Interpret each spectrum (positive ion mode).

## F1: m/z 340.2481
81.0701 (6, C6H9+), 84.0810 (7, C5H10N+), 85.0287 (7, C4H5O2+), 95.0856 (6, C7H11+), 100.1121 (41, C6H14N+), 109.1014 (8, C8H13+), 126.1279 (31, C8H16N+), 154.1230 (12, C9H16NO+ loss of C10H18O3), 168.1384 (24, C10H18NO+ loss of C9H16O3), 254.2112 (12, C15H28NO2+ loss of C4H6O2), 280.2274 (12, C17H30NO2+ loss of C2H4O2), 282.2071 (7, C16H28NO3+ loss of C3H6O), 322.2372 (9, C19H32NO3+ loss of H2O), 340.2494 (100, precursor)
Composition C19H34NO4+; not identified further. Retention time: 316 s.

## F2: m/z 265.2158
67.0547 (87, C5H7+ loss of C12H22O2), 69.0702 (16, C5H9+ loss of C12H20O2), 81.0701 (100, C6H9+ loss of C11H20O2), 93.0701 (26, C7H9+ loss of C10H20O2), 95.0857 (64, C7H11+ loss of C10H18O2), 105.0335 (21, C7H5O+ loss of C10H24O), 107.0857 (18, C8H11+ loss of C9H18O2), 109.1013 (55, C8H13+ loss of C9H16O2), 123.1169 (58, C9H15+ loss of C8H14O2), 135.1170 (17, C10H15+ loss of C7H14O2), 149.0965 (15, C10H13O+ loss of C7H16O), 149.1325 (13, C11H17+ loss of C6H12O2), 150.9844 (14), 265.2166 (87, precursor)
Composition C17H29O2+; not identified further. Retention time: 317 s.

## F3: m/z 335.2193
67.0545 (2, C5H7+), 69.0699 (2, C5H9+), 85.0649 (2, C5H9O+), 89.0597 (2), 93.0700 (2, C7H9+), 95.0852 (5, C7H11+), 99.0440 (2, C5H7O2+), 99.0806 (2, C6H11O+), 105.0336 (2, C7H5O+), 107.0856 (3, C8H11+), 147.1167 (2, C11H15+ loss of C7H17NaO4), 149.0598 (6, C9H9O2+ loss of C9H23NaO2), 317.2087 (5, C18H30NaO3+ loss of H2O), 335.2194 (100, precursor)
Composition C18H32NaO4+; not identified further. Another ion of the same compound would help confirm this. Retention time: 317 s.

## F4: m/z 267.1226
67.0546 (4, C5H7+), 71.0495 (14, C4H7O+ loss of C10H12O4), 71.0859 (4, C5H11+ loss of C9H8O5), 83.0493 (19, C5H7O+ loss of C9H12O4), 101.0597 (9, C5H9O2+ loss of C9H10O3), 107.0492 (100, C7H7O+ loss of C7H12O4), 121.0651 (5, C8H9O+ loss of C6H10O4), 151.1119 (8, C10H15O+ loss of C4H4O4), 159.0806 (6, C11H11O+ loss of C3H8O4), 209.0599 (17), 267.1233 (39, precursor)
Composition C14H19O5+; not identified further. Retention time: 319 s.

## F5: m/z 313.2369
57.0703 (52, C4H9+), 67.0545 (33, C5H7+), 69.0703 (30, C5H9+), 71.0859 (57, C5H11+), 81.0701 (77, C6H9+), 83.0860 (28, C6H11+), 95.0856 (100, C7H11+), 109.1013 (29, C8H13+), 119.0857 (36, C9H11+ loss of C9H22O4), 155.0705 (32, C8H11O3+ loss of C10H22O), 155.1431 (42, C10H19O+ loss of C8H14O3), 253.2168 (94, C16H29O2+ loss of C2H4O2), 277.2151 (51), 295.2264 (45, C18H31O3+ loss of H2O)
Composition C18H33O4+; not identified further. Retention time: 321 s.

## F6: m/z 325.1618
69.0702 (6, C5H9+), 81.0702 (10, C6H9+), 93.0700 (5, C7H9+), 95.0856 (5, C7H11+), 97.0648 (5, C6H9O+), 99.0801 (4, C6H11O+), 109.1013 (4, C8H13+), 121.1015 (4, C9H13+), 123.1168 (11, C9H15+), 125.0960 (4, C8H13O+), 135.0203 (15), 153.0318 (10), 267.1202 (57, C12H20NaO5+ loss of C3H6O), 325.1626 (100, precursor)
Ion C15H26NaO6+, likely [M+Na]+ of C15H26O6; structure open. Retention time: 323 s.

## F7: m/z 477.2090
69.0701 (3, C5H9+), 89.0597 (12, C4H9O2+), 95.0858 (4, C7H11+), 99.0799 (3, C6H11O+), 105.0335 (9, C7H5O+), 109.0647 (4, C7H9O+), 127.1117 (4, C8H15O+), 149.0595 (13, C9H9O2+), 150.0635 (3), 161.0359 (3), 257.1000 (25, C10H18NaO6+), 355.1724 (4, C16H28NaO7+ loss of C7H6O2), 361.1236 (11), 477.2092 (100, precursor)
Ion C23H34NaO9+, likely [M+Na]+ of C23H34O9; structure open. Likely class: Benzene and substituted derivatives. Retention time: 324 s.

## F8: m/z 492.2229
59.0496 (29, C3H7O+), 71.0859 (7, C5H11+), 89.0596 (12, C4H9O2+), 105.0336 (25, C7H5O+), 107.0857 (8, C8H11+), 109.1013 (6, C8H13+), 117.0911 (13, C6H13O2+), 127.1120 (6, C8H15O+), 149.0235 (15, C8H5O3+), 149.0599 (100, C9H9O2+), 163.0752 (37, C10H11O2+), 163.1115 (5, C11H15O+), 192.0423 (6), 193.0866 (14, C11H13O3+)
Ion C25H34NO9+, likely [M+NH4]+ of C25H30O9; structure open. Likely class: Benzene and substituted derivatives. Retention time: 326 s.

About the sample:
Mass spectrometer: Q Exactive
Sample: run type: blank; method: C18 RP-UHPLC Q Exactive positive
Project: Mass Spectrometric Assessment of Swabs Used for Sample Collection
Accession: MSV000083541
